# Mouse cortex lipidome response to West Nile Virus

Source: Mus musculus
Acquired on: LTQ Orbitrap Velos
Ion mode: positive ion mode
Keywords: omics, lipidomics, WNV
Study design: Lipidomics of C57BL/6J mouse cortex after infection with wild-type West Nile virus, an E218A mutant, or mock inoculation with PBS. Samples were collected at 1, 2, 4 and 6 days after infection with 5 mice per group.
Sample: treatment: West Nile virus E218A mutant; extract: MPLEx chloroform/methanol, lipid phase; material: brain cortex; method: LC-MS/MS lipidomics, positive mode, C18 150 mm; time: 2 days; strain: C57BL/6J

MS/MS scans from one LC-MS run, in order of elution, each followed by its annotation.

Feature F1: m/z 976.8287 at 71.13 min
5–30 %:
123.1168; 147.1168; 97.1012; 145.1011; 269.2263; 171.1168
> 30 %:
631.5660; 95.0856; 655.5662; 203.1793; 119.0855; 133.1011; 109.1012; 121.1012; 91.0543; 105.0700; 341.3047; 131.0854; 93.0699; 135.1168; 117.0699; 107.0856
Lipid: TG 60:8 (C63H106O6, [M+NH4]+).
Peak formulas, by exact mass: 91.0543 = C7H7+; 93.0699 = C7H9+; 95.0856 = C7H11+; 97.1012 = C7H13+; 105.0700 = C8H9+; 107.0856 = C8H11+; 109.1012 = C8H13+; 117.0699 = C9H9+; 119.0855 = C9H11+; 121.1012 = C9H13+; 123.1168 = C9H15+; 131.0854 = C10H11+; 133.1011 = C10H13+; 135.1168 = C10H15+; 145.1011 = C11H13+; 147.1168 = C11H15+; 171.1168 = C13H15+; 203.1793 = C15H23+; 269.2263 = C20H29+; 341.3047 = C21H41O3+; 631.5660 = C41H75O4+; 655.5662 = C43H75O4+

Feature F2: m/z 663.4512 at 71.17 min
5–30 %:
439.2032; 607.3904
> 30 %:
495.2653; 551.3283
[M+H]+, C42H63O4P, c1(OP(=O)(Oc2ccc(C(C)(C)C)cc2C(C)(C)C)Oc2ccc(C(C)(C)C)cc2C(C)(C)C)ccc(C(C)(C)C)cc1C(C)(C)C, Tris(2,4-di-tert-butylphenyl)phosphate [level 2].
Peak formulas, by exact mass: 439.2032 = C26H32O4P+; 495.2653 = C30H40O4P+; 551.3283 = C34H48O4P+; 607.3904 = C38H56O4P+ (C4H8 lost)

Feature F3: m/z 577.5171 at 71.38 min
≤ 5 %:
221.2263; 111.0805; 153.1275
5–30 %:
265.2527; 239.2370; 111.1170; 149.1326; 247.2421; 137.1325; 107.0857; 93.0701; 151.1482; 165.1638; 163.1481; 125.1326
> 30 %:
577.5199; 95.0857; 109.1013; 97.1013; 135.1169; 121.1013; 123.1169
Ion formula C37H69O4+; adduct and structure open.
Peak formulas, by exact mass: 93.0701 = C7H9+; 95.0857 = C7H11+; 97.1013 = C7H13+; 107.0857 = C8H11+; 109.1013 = C8H13+; 111.0805 = C7H11O+; 111.1170 = C8H15+; 121.1013 = C9H13+; 123.1169 = C9H15+; 125.1326 = C9H17+; 135.1169 = C10H15+; 137.1325 = C10H17+; 149.1326 = C11H17+; 151.1482 = C11H19+; 163.1481 = C12H19+; 165.1638 = C12H21+; 221.2263 = C16H29+; 239.2370 = C16H31O+; 247.2421 = C18H31+; 265.2527 = C18H33O+; 577.5199 = precursor

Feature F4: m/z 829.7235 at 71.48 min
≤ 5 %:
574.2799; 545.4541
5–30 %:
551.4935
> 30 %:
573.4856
Likely formula C51H98O6 ([M+Na]+, ion C51H98NaO6+).
Peak formulas, by exact mass: 573.4856 = C35H66NaO4+

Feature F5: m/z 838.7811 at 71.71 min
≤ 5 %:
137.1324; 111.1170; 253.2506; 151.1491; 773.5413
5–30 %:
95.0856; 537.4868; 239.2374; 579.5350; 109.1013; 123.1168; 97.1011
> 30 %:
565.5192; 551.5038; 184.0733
triacylglycerol; TG 49:0; C52H100O6; [M+NH4]+.
Peak formulas, by exact mass: 95.0856 = C7H11+; 97.1011 = C7H13+; 109.1013 = C8H13+; 123.1168 = C9H15+; 137.1324 = C10H17+; 239.2374 = C16H31O+; 537.4868 = C34H65O4+; 551.5038 = C35H67O4+; 565.5192 = C36H69O4+; 579.5350 = C37H71O4+

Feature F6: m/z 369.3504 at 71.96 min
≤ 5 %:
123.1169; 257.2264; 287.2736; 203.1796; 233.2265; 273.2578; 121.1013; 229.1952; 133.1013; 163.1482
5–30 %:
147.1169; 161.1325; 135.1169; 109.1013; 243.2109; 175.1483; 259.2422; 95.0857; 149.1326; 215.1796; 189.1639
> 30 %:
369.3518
Ion formula C27H45+; adduct and structure open.
Peak formulas, by exact mass: 95.0857 = C7H11+; 109.1013 = C8H13+; 121.1013 = C9H13+; 123.1169 = C9H15+; 133.1013 = C10H13+; 135.1169 = C10H15+; 147.1169 = C11H15+; 149.1326 = C11H17+; 161.1325 = C12H17+; 163.1482 = C12H19+; 175.1483 = C13H19+; 189.1639 = C14H21+; 203.1796 = C15H23+; 215.1796 = C16H23+; 229.1952 = C17H25+; 233.2265 = C17H29+; 243.2109 = C18H27+; 257.2264 = C19H29+; 259.2422 = C19H31+; 273.2578 = C20H33+ (C7H12 lost); 287.2736 = C21H35+ (C6H10 lost); 369.3518 = precursor

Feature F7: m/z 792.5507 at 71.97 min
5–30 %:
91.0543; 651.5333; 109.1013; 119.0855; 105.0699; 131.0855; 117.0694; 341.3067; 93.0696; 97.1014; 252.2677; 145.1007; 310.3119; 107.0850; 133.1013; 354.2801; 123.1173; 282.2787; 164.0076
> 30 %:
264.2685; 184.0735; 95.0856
Ion formula C45H79NO8P+; adduct and structure open. Class: Glycerophospholipids.
Peak formulas, by exact mass: 91.0543 = C7H7+; 93.0696 = C7H9+; 95.0856 = C7H11+; 97.1014 = C7H13+; 105.0699 = C8H9+; 107.0850 = C8H11+; 109.1013 = C8H13+; 117.0694 = C9H9+; 119.0855 = C9H11+; 123.1173 = C9H15+; 131.0855 = C10H11+; 133.1013 = C10H13+; 145.1007 = C11H13+; 184.0735 = C5H15NO4P+; 252.2677 = C17H34N+; 264.2685 = C18H34N+; 282.2787 = C18H36NO+; 310.3119 = C20H40NO+; 341.3067 = C21H41O3+; 354.2801 = C24H36NO+

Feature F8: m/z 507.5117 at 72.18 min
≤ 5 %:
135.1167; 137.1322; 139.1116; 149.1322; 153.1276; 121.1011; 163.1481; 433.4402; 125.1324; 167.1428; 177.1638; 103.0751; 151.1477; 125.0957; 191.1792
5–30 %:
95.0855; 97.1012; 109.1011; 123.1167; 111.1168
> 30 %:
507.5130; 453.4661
Ion formula probably C34H67O2+.
Peak formulas, by exact mass: 95.0855 = C7H11+; 97.1012 = C7H13+; 103.0751 = C5H11O2+; 109.1011 = C8H13+; 111.1168 = C8H15+; 121.1011 = C9H13+; 123.1167 = C9H15+; 125.0957 = C8H13O+; 125.1324 = C9H17+; 135.1167 = C10H15+; 137.1322 = C10H17+; 139.1116 = C9H15O+; 149.1322 = C11H17+; 151.1477 = C11H19+; 153.1276 = C10H17O+; 163.1481 = C12H19+; 167.1428 = C11H19O+; 177.1638 = C13H21+; 191.1792 = C14H23+; 433.4402 = C30H57O+ (C4H10O lost); 453.4661 = C30H61O2+ (C4H6 lost); 507.5130 = precursor
